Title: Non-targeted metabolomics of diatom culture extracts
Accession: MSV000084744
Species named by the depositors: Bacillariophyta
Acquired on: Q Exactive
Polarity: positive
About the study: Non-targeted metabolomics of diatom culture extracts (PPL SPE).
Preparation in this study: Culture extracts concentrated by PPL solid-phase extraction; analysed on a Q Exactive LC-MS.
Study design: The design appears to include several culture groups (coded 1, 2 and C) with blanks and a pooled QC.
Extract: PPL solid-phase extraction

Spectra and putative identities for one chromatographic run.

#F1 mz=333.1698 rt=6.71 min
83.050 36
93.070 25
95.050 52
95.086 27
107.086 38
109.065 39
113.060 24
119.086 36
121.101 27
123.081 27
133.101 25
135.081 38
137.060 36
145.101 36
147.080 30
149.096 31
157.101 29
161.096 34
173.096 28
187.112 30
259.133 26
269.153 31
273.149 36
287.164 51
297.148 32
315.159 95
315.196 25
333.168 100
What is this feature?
Ion formula C19H25O5+; adduct and structure open.
Peak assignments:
m/z 333.168 C19H25O5+ (precursor)
m/z 315.159 C19H23O4+ (H2O lost)
m/z 297.148 C19H21O3+ (2 H2O lost)
m/z 287.164 C18H23O3+ (CH2O2 lost)
m/z 273.149 C17H21O3+ (C2H4O2 lost)
m/z 269.153 C18H21O2+ (CH2O2 + H2O lost)
m/z 259.133 C16H19O3+ (C3H6O2 lost)
m/z 187.112 C13H15O+ (C6H10O4 lost)
m/z 173.096 C12H13O+ (C7H12O4 lost)
m/z 161.096 C11H13O+ (C8H12O4 lost)
m/z 157.101 C12H13+ (C7H12O5 lost)
m/z 147.080 C10H11O+ (C9H14O4 lost)
m/z 137.060 C8H9O2+ (C11H16O3 lost)
m/z 119.086 C9H11+
m/z 113.060 C6H9O2+
m/z 109.065 C7H9O+
m/z 107.086 C8H11+
m/z 95.086 C7H11+
m/z 95.050 C6H7O+
m/z 93.070 C7H9+
m/z 83.050 C5H7O+

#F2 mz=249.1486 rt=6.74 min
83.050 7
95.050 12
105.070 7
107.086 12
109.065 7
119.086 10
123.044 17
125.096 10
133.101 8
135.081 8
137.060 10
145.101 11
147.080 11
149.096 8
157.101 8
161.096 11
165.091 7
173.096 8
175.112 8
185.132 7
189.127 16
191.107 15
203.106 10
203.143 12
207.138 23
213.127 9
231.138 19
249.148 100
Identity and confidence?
Ion formula C15H21O3+; adduct and structure open.
Peak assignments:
m/z 249.148 C15H21O3+ (precursor)
m/z 231.138 C15H19O2+ (H2O lost)
m/z 213.127 C15H17O+ (2 H2O lost)
m/z 207.138 C13H19O2+ (C2H2O lost)
m/z 203.143 C14H19O+ (CH2O2 lost)
m/z 191.107 C12H15O2+ (C3H6O lost)
m/z 189.127 C13H17O+ (C2H4O2 lost)
m/z 185.132 C14H17+ (CH2O2 + H2O lost)
m/z 175.112 C12H15O+ (C3H6O2 lost)
m/z 173.096 C12H13O+ (C3H8O2 lost)
m/z 165.091 C10H13O2+ (C5H8O lost)
m/z 161.096 C11H13O+ (C4H8O2 lost)
m/z 157.101 C12H13+ (C3H8O3 lost)
m/z 147.080 C10H11O+ (C5H10O2 lost)
m/z 137.060 C8H9O2+ (C7H12O lost)
m/z 125.096 C8H13O+ (C7H8O2 lost)
m/z 123.044 C7H7O2+ (C8H14O lost)
m/z 119.086 C9H11+ (C6H10O3 lost)
m/z 109.065 C7H9O+ (C8H12O2 lost)
m/z 107.086 C8H11+ (C7H10O3 lost)
m/z 105.070 C8H9+ (C7H12O3 lost)
m/z 95.050 C6H7O+ (C9H14O2 lost)
m/z 83.050 C5H7O+ (C10H14O2 lost)

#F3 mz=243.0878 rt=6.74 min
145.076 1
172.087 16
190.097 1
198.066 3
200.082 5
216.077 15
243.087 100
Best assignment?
[M+H]+ of lumichrome (C12H10N4O2); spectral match. Cc1cc2nc3[nH]c(=O)[nH]c(=O)c3nc2cc1C No standard was run, so an isomer is possible.
Peak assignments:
m/z 243.087 C12H11N4O2+ (precursor)
m/z 216.077 C11H10N3O2+ (HCN lost)
m/z 200.082 C11H10N3O+ (HNCO lost)
m/z 198.066 C11H8N3O+ (CH3NO lost)
m/z 172.087 C10H10N3+ (C2HNO2 lost)

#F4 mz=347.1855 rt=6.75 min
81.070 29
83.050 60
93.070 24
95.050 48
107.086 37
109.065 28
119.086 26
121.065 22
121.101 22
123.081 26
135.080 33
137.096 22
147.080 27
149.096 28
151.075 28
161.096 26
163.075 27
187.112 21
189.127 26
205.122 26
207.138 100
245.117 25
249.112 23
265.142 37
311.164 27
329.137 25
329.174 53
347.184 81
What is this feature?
Ion formula C20H27O5+; adduct and structure open.
Peak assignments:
m/z 347.184 C20H27O5+ (precursor)
m/z 329.174 C20H25O4+ (H2O lost)
m/z 311.164 C20H23O3+ (2 H2O lost)
m/z 249.112 C14H17O4+ (C6H10O lost)
m/z 245.117 C15H17O3+ (C5H10O2 lost)
m/z 207.138 C13H19O2+ (C7H8O3 lost)
m/z 205.122 C13H17O2+ (C7H10O3 lost)
m/z 189.127 C13H17O+ (C7H10O4 lost)
m/z 187.112 C13H15O+ (C7H12O4 lost)
m/z 163.075 C10H11O2+ (C10H16O3 lost)
m/z 161.096 C11H13O+ (C9H14O4 lost)
m/z 151.075 C9H11O2+ (C11H16O3 lost)
m/z 147.080 C10H11O+
m/z 137.096 C9H13O+
m/z 121.065 C8H9O+
m/z 119.086 C9H11+
m/z 109.065 C7H9O+
m/z 107.086 C8H11+
m/z 95.050 C6H7O+
m/z 93.070 C7H9+
m/z 83.050 C5H7O+
m/z 81.070 C6H9+

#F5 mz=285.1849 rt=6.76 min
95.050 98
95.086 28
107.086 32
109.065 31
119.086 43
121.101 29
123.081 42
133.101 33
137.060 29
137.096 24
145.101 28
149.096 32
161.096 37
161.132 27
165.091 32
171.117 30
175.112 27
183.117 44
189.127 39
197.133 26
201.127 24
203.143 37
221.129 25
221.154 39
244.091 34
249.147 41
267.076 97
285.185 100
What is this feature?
Ion formula C19H25O2+; adduct and structure open.
Peak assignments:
m/z 285.185 C19H25O2+ (precursor)
m/z 221.154 C14H21O2+ (C5H4 lost)
m/z 203.143 C14H19O+ (C5H6O lost)
m/z 201.127 C14H17O+ (C5H8O lost)
m/z 197.133 C15H17+ (C4H8O2 lost)
m/z 189.127 C13H17O+ (C6H8O lost)
m/z 183.117 C14H15+ (C5H10O2 lost)
m/z 175.112 C12H15O+ (C7H10O lost)
m/z 171.117 C13H15+ (C6H10O2 lost)
m/z 165.091 C10H13O2+ (C9H12 lost)
m/z 161.132 C12H17+ (C7H8O2 lost)
m/z 161.096 C11H13O+ (C8H12O lost)
m/z 137.096 C9H13O+ (C10H12O lost)
m/z 137.060 C8H9O2+ (C11H16 lost)
m/z 119.086 C9H11+ (C10H14O2 lost)
m/z 109.065 C7H9O+ (C12H16O lost)
m/z 107.086 C8H11+ (C11H14O2 lost)
m/z 95.086 C7H11+ (C12H14O2 lost)
m/z 95.050 C6H7O+ (C13H18O lost)

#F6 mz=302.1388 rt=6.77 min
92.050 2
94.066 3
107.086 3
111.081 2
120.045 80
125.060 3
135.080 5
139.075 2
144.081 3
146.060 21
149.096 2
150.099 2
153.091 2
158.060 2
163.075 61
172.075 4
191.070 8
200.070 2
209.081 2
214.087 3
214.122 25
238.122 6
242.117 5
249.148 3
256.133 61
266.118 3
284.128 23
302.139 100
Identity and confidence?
Ion C17H20NO4+, likely [M+H]+ of C17H19NO4; structure open.
Peak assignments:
m/z 302.139 C17H20NO4+ (precursor)
m/z 284.128 C17H18NO3+ (H2O lost)
m/z 256.133 C16H18NO2+ (CH2O2 lost)
m/z 242.117 C15H16NO2+ (C2H4O2 lost)
m/z 238.122 C16H16NO+ (CH2O2 + H2O lost)
m/z 214.122 C14H16NO+ (C3H4O3 lost)
m/z 191.070 C11H11O3+ (C6H9NO lost)
m/z 172.075 C11H10NO+ (C6H10O3 lost)
m/z 163.075 C10H11O2+ (C7H9NO2 lost)
m/z 146.060 C9H8NO+ (C8H12O3 lost)
m/z 120.045 C7H6NO+ (C10H14O3 lost)

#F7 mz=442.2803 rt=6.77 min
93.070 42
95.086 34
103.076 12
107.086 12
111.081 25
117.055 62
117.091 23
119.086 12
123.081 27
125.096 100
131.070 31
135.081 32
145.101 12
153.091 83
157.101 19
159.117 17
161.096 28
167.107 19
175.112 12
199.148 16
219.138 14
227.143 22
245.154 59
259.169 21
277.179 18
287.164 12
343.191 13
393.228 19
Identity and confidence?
Ion C23H40NO7+, likely [M+NH4]+ of C23H36O7; structure open.
Peak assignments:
m/z 393.228 C22H33O6+ (CH7NO lost)
m/z 343.191 C21H27O4+ (C2H13NO3 lost)
m/z 277.179 C17H25O3+ (C6H15NO4 lost)
m/z 227.143 C16H19O+
m/z 219.138 C14H19O2+
m/z 199.148 C15H19+
m/z 175.112 C12H15O+
m/z 167.107 C10H15O2+
m/z 161.096 C11H13O+
m/z 159.117 C12H15+
m/z 157.101 C12H13+
m/z 153.091 C9H13O2+
m/z 131.070 C6H11O3+
m/z 125.096 C8H13O+
m/z 119.086 C9H11+
m/z 117.091 C6H13O2+
m/z 117.055 C5H9O3+
m/z 111.081 C7H11O+
m/z 107.086 C8H11+
m/z 103.076 C5H11O2+
m/z 95.086 C7H11+
m/z 93.070 C7H9+

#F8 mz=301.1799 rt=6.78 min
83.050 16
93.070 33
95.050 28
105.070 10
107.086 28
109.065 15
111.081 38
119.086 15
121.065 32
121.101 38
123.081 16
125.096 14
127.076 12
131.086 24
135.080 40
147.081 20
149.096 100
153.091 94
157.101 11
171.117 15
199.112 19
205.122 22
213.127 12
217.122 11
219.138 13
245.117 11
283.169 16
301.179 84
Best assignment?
Ion formula C19H25O3+; adduct and structure open.
Peak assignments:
m/z 301.179 C19H25O3+ (precursor)
m/z 283.169 C19H23O2+ (H2O lost)
m/z 245.117 C15H17O3+ (C4H8 lost)
m/z 219.138 C14H19O2+ (C5H6O lost)
m/z 217.122 C14H17O2+ (C5H8O lost)
m/z 213.127 C15H17O+ (C4H8O2 lost)
m/z 205.122 C13H17O2+ (C6H8O lost)
m/z 199.112 C14H15O+ (C5H10O2 lost)
m/z 171.117 C13H15+ (C6H10O3 lost)
m/z 157.101 C12H13+ (C7H12O3 lost)
m/z 153.091 C9H13O2+ (C10H12O lost)
m/z 147.081 C10H11O+ (C9H14O2 lost)
m/z 131.086 C10H11+ (C9H14O3 lost)
m/z 127.076 C7H11O2+ (C12H14O lost)
m/z 125.096 C8H13O+ (C11H12O2 lost)
m/z 121.065 C8H9O+ (C11H16O2 lost)
m/z 119.086 C9H11+ (C10H14O3 lost)
m/z 111.081 C7H11O+ (C12H14O2 lost)
m/z 109.065 C7H9O+ (C12H16O2 lost)
m/z 107.086 C8H11+ (C11H14O3 lost)
m/z 105.070 C8H9+ (C11H16O3 lost)
m/z 95.050 C6H7O+
m/z 93.070 C7H9+
m/z 83.050 C5H7O+

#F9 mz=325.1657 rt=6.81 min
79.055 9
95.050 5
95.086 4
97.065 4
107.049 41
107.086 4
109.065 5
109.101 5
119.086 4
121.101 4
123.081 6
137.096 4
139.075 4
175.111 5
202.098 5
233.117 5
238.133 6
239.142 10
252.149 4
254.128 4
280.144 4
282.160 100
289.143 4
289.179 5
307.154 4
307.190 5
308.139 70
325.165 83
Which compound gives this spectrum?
Ion C18H21N4O2+, likely [M+H]+ of C18H20N4O2; structure open.
Peak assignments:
m/z 325.165 C18H21N4O2+ (precursor)
m/z 308.139 C18H18N3O2+ (NH3 lost)
m/z 282.160 C17H20N3O+ (HNCO lost)
m/z 280.144 C17H18N3O+ (CH3NO lost)
m/z 239.142 C15H17N3+•
m/z 238.133 C15H16N3+ (C3H5NO2 lost)
m/z 202.098 C11H12N3O+ (C7H9NO lost)
m/z 139.075 C8H11O2+ (C10H10N4 lost)
m/z 109.101 C8H13+
m/z 109.065 C7H9O+
m/z 107.086 C8H11+
m/z 107.049 C7H7O+
m/z 97.065 C6H9O+
m/z 95.050 C6H7O+
m/z 79.055 C6H7+

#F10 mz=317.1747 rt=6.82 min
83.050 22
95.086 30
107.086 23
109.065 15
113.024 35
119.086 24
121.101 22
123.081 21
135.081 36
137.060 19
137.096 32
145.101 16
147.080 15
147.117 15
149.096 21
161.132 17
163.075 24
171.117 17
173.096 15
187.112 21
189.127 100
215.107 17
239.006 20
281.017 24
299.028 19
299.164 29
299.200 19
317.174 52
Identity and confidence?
Ion formula C19H25O4+; adduct and structure open.
Peak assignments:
m/z 317.174 C19H25O4+ (precursor)
m/z 299.164 C19H23O3+ (H2O lost)
m/z 215.107 C14H15O2+ (C5H10O2 lost)
m/z 189.127 C13H17O+ (C6H8O3 lost)
m/z 187.112 C13H15O+ (C6H10O3 lost)
m/z 173.096 C12H13O+ (C7H12O3 lost)
m/z 171.117 C13H15+ (C6H10O4 lost)
m/z 163.075 C10H11O2+ (C9H14O2 lost)
m/z 161.132 C12H17+ (C7H8O4 lost)
m/z 147.117 C11H15+ (C8H10O4 lost)
m/z 147.080 C10H11O+ (C9H14O3 lost)
m/z 137.096 C9H13O+ (C10H12O3 lost)
m/z 137.060 C8H9O2+ (C11H16O2 lost)
m/z 119.086 C9H11+ (C10H14O4 lost)
m/z 113.024 C5H5O3+
m/z 109.065 C7H9O+
m/z 107.086 C8H11+
m/z 95.086 C7H11+
m/z 83.050 C5H7O+

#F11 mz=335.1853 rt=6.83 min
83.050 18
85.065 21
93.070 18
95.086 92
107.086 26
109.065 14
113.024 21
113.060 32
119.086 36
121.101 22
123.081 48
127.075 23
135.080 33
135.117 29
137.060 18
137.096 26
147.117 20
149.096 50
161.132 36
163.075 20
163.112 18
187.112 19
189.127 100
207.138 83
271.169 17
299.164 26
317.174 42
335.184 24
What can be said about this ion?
Ion formula C19H27O5+; adduct and structure open.
Peak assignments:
m/z 335.184 C19H27O5+ (precursor)
m/z 317.174 C19H25O4+ (H2O lost)
m/z 299.164 C19H23O3+ (2 H2O lost)
m/z 271.169 C18H23O2+ (CH2O2 + H2O lost)
m/z 207.138 C13H19O2+ (C6H8O3 lost)
m/z 189.127 C13H17O+ (C6H10O4 lost)
m/z 187.112 C13H15O+ (C6H12O4 lost)
m/z 163.112 C11H15O+ (C8H12O4 lost)
m/z 163.075 C10H11O2+ (C9H16O3 lost)
m/z 161.132 C12H17+ (C7H10O5 lost)
m/z 147.117 C11H15+ (C8H12O5 lost)
m/z 137.096 C9H13O+ (C10H14O4 lost)
m/z 137.060 C8H9O2+ (C11H18O3 lost)
m/z 135.117 C10H15+
m/z 127.075 C7H11O2+
m/z 119.086 C9H11+
m/z 113.060 C6H9O2+
m/z 113.024 C5H5O3+
m/z 109.065 C7H9O+
m/z 107.086 C8H11+
m/z 95.086 C7H11+
m/z 93.070 C7H9+
m/z 85.065 C5H9O+
m/z 83.050 C5H7O+

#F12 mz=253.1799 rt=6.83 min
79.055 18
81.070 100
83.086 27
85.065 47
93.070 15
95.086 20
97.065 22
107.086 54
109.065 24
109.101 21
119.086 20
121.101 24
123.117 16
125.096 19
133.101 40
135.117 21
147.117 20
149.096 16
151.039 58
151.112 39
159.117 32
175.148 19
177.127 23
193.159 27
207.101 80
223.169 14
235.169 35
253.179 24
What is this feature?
Ion formula C15H25O3+; adduct and structure open.
Peak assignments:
m/z 253.179 C15H25O3+ (precursor)
m/z 235.169 C15H23O2+ (H2O lost)
m/z 223.169 C14H23O2+ (CH2O lost)
m/z 193.159 C13H21O+ (C2H4O2 lost)
m/z 177.127 C12H17O+ (C3H8O2 lost)
m/z 175.148 C13H19+ (C2H6O3 lost)
m/z 159.117 C12H15+ (C3H10O3 lost)
m/z 151.112 C10H15O+ (C5H10O2 lost)
m/z 147.117 C11H15+ (C4H10O3 lost)
m/z 135.117 C10H15+ (C5H10O3 lost)
m/z 125.096 C8H13O+ (C7H12O2 lost)
m/z 123.117 C9H15+ (C6H10O3 lost)
m/z 119.086 C9H11+ (C6H14O3 lost)
m/z 109.101 C8H13+ (C7H12O3 lost)
m/z 109.065 C7H9O+ (C8H16O2 lost)
m/z 107.086 C8H11+ (C7H14O3 lost)
m/z 97.065 C6H9O+ (C9H16O2 lost)
m/z 95.086 C7H11+ (C8H14O3 lost)
m/z 93.070 C7H9+ (C8H16O3 lost)
m/z 85.065 C5H9O+ (C10H16O2 lost)
m/z 83.086 C6H11+ (C9H14O3 lost)
m/z 81.070 C6H9+ (C9H16O3 lost)
m/z 79.055 C6H7+ (C9H18O3 lost)

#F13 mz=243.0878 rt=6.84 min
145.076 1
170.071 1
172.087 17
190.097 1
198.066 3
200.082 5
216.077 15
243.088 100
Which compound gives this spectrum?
[M+H]+, C12H10N4O2, Cc1cc2nc3[nH]c(=O)[nH]c(=O)c3nc2cc1C, lumichrome [level 2].
Peak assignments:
m/z 243.088 C12H11N4O2+ (precursor)
m/z 216.077 C11H10N3O2+ (HCN lost)
m/z 200.082 C11H10N3O+ (HNCO lost)
m/z 198.066 C11H8N3O+ (CH3NO lost)
m/z 172.087 C10H10N3+ (C2HNO2 lost)

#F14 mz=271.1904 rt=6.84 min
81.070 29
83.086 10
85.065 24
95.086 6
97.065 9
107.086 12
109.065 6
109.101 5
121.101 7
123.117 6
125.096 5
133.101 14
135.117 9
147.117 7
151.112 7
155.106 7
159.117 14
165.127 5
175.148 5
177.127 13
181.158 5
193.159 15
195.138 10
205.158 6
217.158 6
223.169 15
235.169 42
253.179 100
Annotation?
Ion C15H27O4+, likely [M+H]+ of C15H26O4; structure open.
Peak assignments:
m/z 253.179 C15H25O3+ (H2O lost)
m/z 235.169 C15H23O2+ (2 H2O lost)
m/z 223.169 C14H23O2+ (CH4O2 lost)
m/z 217.158 C15H21O+ (3 H2O lost)
m/z 205.158 C14H21O+ (CH6O3 lost)
m/z 195.138 C12H19O2+ (C3H8O2 lost)
m/z 193.159 C13H21O+ (C2H6O3 lost)
m/z 181.158 C12H21O+ (C3H6O3 lost)
m/z 177.127 C12H17O+ (C3H10O3 lost)
m/z 175.148 C13H19+ (C2H8O4 lost)
m/z 165.127 C11H17O+ (C4H10O3 lost)
m/z 159.117 C12H15+ (C3H12O4 lost)
m/z 155.106 C9H15O2+ (C6H12O2 lost)
m/z 151.112 C10H15O+ (C5H12O3 lost)
m/z 147.117 C11H15+ (C4H12O4 lost)
m/z 135.117 C10H15+ (C5H12O4 lost)
m/z 125.096 C8H13O+ (C7H14O3 lost)
m/z 123.117 C9H15+ (C6H12O4 lost)
m/z 109.101 C8H13+ (C7H14O4 lost)
m/z 109.065 C7H9O+ (C8H18O3 lost)
m/z 107.086 C8H11+ (C7H16O4 lost)
m/z 97.065 C6H9O+ (C9H18O3 lost)
m/z 95.086 C7H11+ (C8H16O4 lost)
m/z 85.065 C5H9O+ (C10H18O3 lost)
m/z 83.086 C6H11+ (C9H16O4 lost)
m/z 81.070 C6H9+ (C9H18O4 lost)

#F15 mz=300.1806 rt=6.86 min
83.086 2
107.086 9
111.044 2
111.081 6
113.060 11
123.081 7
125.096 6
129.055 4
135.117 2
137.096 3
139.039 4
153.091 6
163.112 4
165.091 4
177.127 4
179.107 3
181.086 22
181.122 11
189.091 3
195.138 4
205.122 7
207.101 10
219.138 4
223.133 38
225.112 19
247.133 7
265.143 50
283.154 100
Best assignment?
Ion C15H26NO5+, likely [M+NH4]+ of C15H22O5; structure open.
Peak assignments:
m/z 283.154 C15H23O5+ (NH3 lost)
m/z 265.143 C15H21O4+ (H2O + NH3 lost)
m/z 247.133 C15H19O3+ (2 H2O + NH3 lost)
m/z 225.112 C12H17O4+ (C3H9NO lost)
m/z 223.133 C13H19O3+ (C2H7NO2 lost)
m/z 207.101 C12H15O3+ (C3H11NO2 lost)
m/z 205.122 C13H17O2+ (C2H9NO3 lost)
m/z 195.138 C12H19O2+ (C3H7NO3 lost)
m/z 181.122 C11H17O2+ (C4H9NO3 lost)
m/z 181.086 C10H13O3+ (C5H13NO2 lost)
m/z 165.091 C10H13O2+ (C5H13NO3 lost)
m/z 163.112 C11H15O+ (C4H11NO4 lost)
m/z 153.091 C9H13O2+ (C6H13NO3 lost)
m/z 129.055 C6H9O3+ (C9H17NO2 lost)
m/z 125.096 C8H13O+ (C7H13NO4 lost)
m/z 113.060 C6H9O2+ (C9H17NO3 lost)
m/z 111.081 C7H11O+ (C8H15NO4 lost)
m/z 107.086 C8H11+ (C7H15NO5 lost)

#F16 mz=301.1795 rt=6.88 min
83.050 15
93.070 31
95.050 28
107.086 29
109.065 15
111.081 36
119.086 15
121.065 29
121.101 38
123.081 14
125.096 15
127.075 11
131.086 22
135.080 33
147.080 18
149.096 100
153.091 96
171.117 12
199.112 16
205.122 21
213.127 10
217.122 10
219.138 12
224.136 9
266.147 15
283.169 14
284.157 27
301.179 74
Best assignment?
Ion formula C19H25O3+; adduct and structure open.
Peak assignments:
m/z 301.179 C19H25O3+ (precursor)
m/z 283.169 C19H23O2+ (H2O lost)
m/z 219.138 C14H19O2+ (C5H6O lost)
m/z 217.122 C14H17O2+ (C5H8O lost)
m/z 213.127 C15H17O+ (C4H8O2 lost)
m/z 205.122 C13H17O2+ (C6H8O lost)
m/z 199.112 C14H15O+ (C5H10O2 lost)
m/z 171.117 C13H15+ (C6H10O3 lost)
m/z 153.091 C9H13O2+ (C10H12O lost)
m/z 147.080 C10H11O+ (C9H14O2 lost)
m/z 131.086 C10H11+ (C9H14O3 lost)
m/z 127.075 C7H11O2+ (C12H14O lost)
m/z 125.096 C8H13O+ (C11H12O2 lost)
m/z 121.065 C8H9O+ (C11H16O2 lost)
m/z 119.086 C9H11+ (C10H14O3 lost)
m/z 111.081 C7H11O+ (C12H14O2 lost)
m/z 109.065 C7H9O+ (C12H16O2 lost)
m/z 107.086 C8H11+ (C11H14O3 lost)
m/z 95.050 C6H7O+
m/z 93.070 C7H9+
m/z 83.050 C5H7O+

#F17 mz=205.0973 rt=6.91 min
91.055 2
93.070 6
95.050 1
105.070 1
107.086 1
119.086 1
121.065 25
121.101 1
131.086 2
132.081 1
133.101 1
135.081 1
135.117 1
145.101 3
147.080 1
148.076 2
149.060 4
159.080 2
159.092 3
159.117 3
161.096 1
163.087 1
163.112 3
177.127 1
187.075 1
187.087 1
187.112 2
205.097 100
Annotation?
Ion formula C11H13N2O2+; adduct and structure open.
Peak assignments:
m/z 205.097 C11H13N2O2+ (precursor)
m/z 159.092 C10H11N2+ (CH2O2 lost)
m/z 149.060 C9H9O2+ (C2H4N2 lost)
m/z 148.076 C9H10NO+ (C2H3NO lost)
m/z 131.086 C10H11+ (CH2N2O2 lost)
m/z 121.065 C8H9O+ (C3H4N2O lost)
m/z 119.086 C9H11+ (C2H2N2O2 lost)
m/z 105.070 C8H9+ (C3H4N2O2 lost)
m/z 95.050 C6H7O+ (C5H6N2O lost)
m/z 93.070 C7H9+ (C4H4N2O2 lost)
m/z 91.055 C7H7+ (C4H6N2O2 lost)

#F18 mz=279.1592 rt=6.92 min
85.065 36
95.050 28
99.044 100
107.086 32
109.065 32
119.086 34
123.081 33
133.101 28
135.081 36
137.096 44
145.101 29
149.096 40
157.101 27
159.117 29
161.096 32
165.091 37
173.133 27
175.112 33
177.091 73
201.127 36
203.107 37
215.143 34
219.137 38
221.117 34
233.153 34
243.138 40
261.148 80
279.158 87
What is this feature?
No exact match. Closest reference: artemisinin, CC1CCC2C(C)C(=O)OC3OC4(C)CCC1C32OO4 ([M+H-H2O]+ 265.1434), shifted by +14.0157 (+CH2). That gives C16H23O4+. The formula is firmer than the structure.
Peak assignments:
m/z 279.158 C16H23O4+ (precursor)
m/z 261.148 C16H21O3+ (H2O lost)
m/z 243.138 C16H19O2+ (2 H2O lost)
m/z 233.153 C15H21O2+ (CH2O2 lost)
m/z 221.117 C13H17O3+ (C3H6O lost)
m/z 219.137 C14H19O2+ (C2H4O2 lost)
m/z 215.143 C15H19O+ (CH2O2 + H2O lost)
m/z 203.107 C13H15O2+ (C3H8O2 lost)
m/z 201.127 C14H17O+ (C2H6O3 lost)
m/z 177.091 C11H13O2+ (C5H10O2 lost)
m/z 175.112 C12H15O+ (C4H8O3 lost)
m/z 173.133 C13H17+ (C3H6O4 lost)
m/z 165.091 C10H13O2+ (C6H10O2 lost)
m/z 161.096 C11H13O+ (C5H10O3 lost)
m/z 159.117 C12H15+ (C4H8O4 lost)
m/z 157.101 C12H13+ (C4H10O4 lost)
m/z 137.096 C9H13O+ (C7H10O3 lost)
m/z 119.086 C9H11+ (C7H12O4 lost)
m/z 109.065 C7H9O+ (C9H14O3 lost)
m/z 107.086 C8H11+ (C8H12O4 lost)
m/z 95.050 C6H7O+ (C10H16O3 lost)
m/z 85.065 C5H9O+ (C11H14O3 lost)

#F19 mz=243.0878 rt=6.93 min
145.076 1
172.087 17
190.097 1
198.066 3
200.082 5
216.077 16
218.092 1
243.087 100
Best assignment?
[M+H]+, C12H10N4O2, Cc1cc2nc3[nH]c(=O)[nH]c(=O)c3nc2cc1C, lumichrome [level 2].
Peak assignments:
m/z 243.087 C12H11N4O2+ (precursor)
m/z 216.077 C11H10N3O2+ (HCN lost)
m/z 200.082 C11H10N3O+ (HNCO lost)
m/z 198.066 C11H8N3O+ (CH3NO lost)
m/z 172.087 C10H10N3+ (C2HNO2 lost)

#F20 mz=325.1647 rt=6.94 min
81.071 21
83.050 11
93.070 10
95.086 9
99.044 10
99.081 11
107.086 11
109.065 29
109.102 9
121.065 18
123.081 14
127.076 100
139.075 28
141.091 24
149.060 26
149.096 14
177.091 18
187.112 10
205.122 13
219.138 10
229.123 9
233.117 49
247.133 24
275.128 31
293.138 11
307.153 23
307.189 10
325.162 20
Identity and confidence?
Ion C17H25O6+, likely [M+H]+ of C17H24O6; structure open.
Peak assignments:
m/z 325.162 C17H25O6+ (precursor)
m/z 293.138 C16H21O5+ (CH4O lost)
m/z 275.128 C16H19O4+ (CH6O2 lost)
m/z 247.133 C15H19O3+ (C2H6O3 lost)
m/z 233.117 C14H17O3+ (C3H8O3 lost)
m/z 229.123 C15H17O2+ (C2H8O4 lost)
m/z 219.138 C14H19O2+ (C3H6O4 lost)
m/z 205.122 C13H17O2+ (C4H8O4 lost)
m/z 187.112 C13H15O+ (C4H10O5 lost)
m/z 177.091 C11H13O2+ (C6H12O4 lost)
m/z 149.060 C9H9O2+ (C8H16O4 lost)
m/z 141.091 C8H13O2+ (C9H12O4 lost)
m/z 139.075 C8H11O2+ (C9H14O4 lost)
m/z 127.076 C7H11O2+ (C10H14O4 lost)
m/z 121.065 C8H9O+
m/z 109.102 C8H13+
m/z 109.065 C7H9O+
m/z 107.086 C8H11+
m/z 99.081 C6H11O+
m/z 99.044 C5H7O2+
m/z 95.086 C7H11+
m/z 93.070 C7H9+
m/z 83.050 C5H7O+
m/z 81.071 C6H9+

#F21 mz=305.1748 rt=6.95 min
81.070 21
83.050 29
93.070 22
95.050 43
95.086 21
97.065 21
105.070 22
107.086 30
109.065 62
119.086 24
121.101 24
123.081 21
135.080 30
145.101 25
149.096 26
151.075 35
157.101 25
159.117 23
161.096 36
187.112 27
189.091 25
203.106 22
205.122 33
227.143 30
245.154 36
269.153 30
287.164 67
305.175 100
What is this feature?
Ion formula C18H25O4+; adduct and structure open.
Peak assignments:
m/z 305.175 C18H25O4+ (precursor)
m/z 287.164 C18H23O3+ (H2O lost)
m/z 269.153 C18H21O2+ (2 H2O lost)
m/z 245.154 C16H21O2+ (C2H4O2 lost)
m/z 227.143 C16H19O+ (C2H6O3 lost)
m/z 205.122 C13H17O2+ (C5H8O2 lost)
m/z 203.106 C13H15O2+ (C5H10O2 lost)
m/z 189.091 C12H13O2+ (C6H12O2 lost)
m/z 187.112 C13H15O+ (C5H10O3 lost)
m/z 161.096 C11H13O+ (C7H12O3 lost)
m/z 159.117 C12H15+ (C6H10O4 lost)
m/z 157.101 C12H13+ (C6H12O4 lost)
m/z 151.075 C9H11O2+ (C9H14O2 lost)
m/z 119.086 C9H11+ (C9H14O4 lost)
m/z 109.065 C7H9O+ (C11H16O3 lost)
m/z 107.086 C8H11+ (C10H14O4 lost)
m/z 105.070 C8H9+
m/z 97.065 C6H9O+
m/z 95.086 C7H11+
m/z 95.050 C6H7O+
m/z 93.070 C7H9+
m/z 83.050 C5H7O+
m/z 81.070 C6H9+

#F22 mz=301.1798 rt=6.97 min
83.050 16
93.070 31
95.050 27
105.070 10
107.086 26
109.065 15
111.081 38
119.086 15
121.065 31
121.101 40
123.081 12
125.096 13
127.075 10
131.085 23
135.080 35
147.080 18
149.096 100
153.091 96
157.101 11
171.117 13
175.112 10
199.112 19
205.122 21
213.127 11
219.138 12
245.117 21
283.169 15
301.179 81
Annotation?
Ion formula C19H25O3+; adduct and structure open.
Peak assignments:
m/z 301.179 C19H25O3+ (precursor)
m/z 283.169 C19H23O2+ (H2O lost)
m/z 245.117 C15H17O3+ (C4H8 lost)
m/z 219.138 C14H19O2+ (C5H6O lost)
m/z 213.127 C15H17O+ (C4H8O2 lost)
m/z 205.122 C13H17O2+ (C6H8O lost)
m/z 199.112 C14H15O+ (C5H10O2 lost)
m/z 175.112 C12H15O+ (C7H10O2 lost)
m/z 171.117 C13H15+ (C6H10O3 lost)
m/z 157.101 C12H13+ (C7H12O3 lost)
m/z 153.091 C9H13O2+ (C10H12O lost)
m/z 147.080 C10H11O+ (C9H14O2 lost)
m/z 131.085 C10H11+ (C9H14O3 lost)
m/z 127.075 C7H11O2+ (C12H14O lost)
m/z 125.096 C8H13O+ (C11H12O2 lost)
m/z 121.065 C8H9O+ (C11H16O2 lost)
m/z 119.086 C9H11+ (C10H14O3 lost)
m/z 111.081 C7H11O+ (C12H14O2 lost)
m/z 109.065 C7H9O+ (C12H16O2 lost)
m/z 107.086 C8H11+ (C11H14O3 lost)
m/z 105.070 C8H9+ (C11H16O3 lost)
m/z 95.050 C6H7O+
m/z 93.070 C7H9+
m/z 83.050 C5H7O+
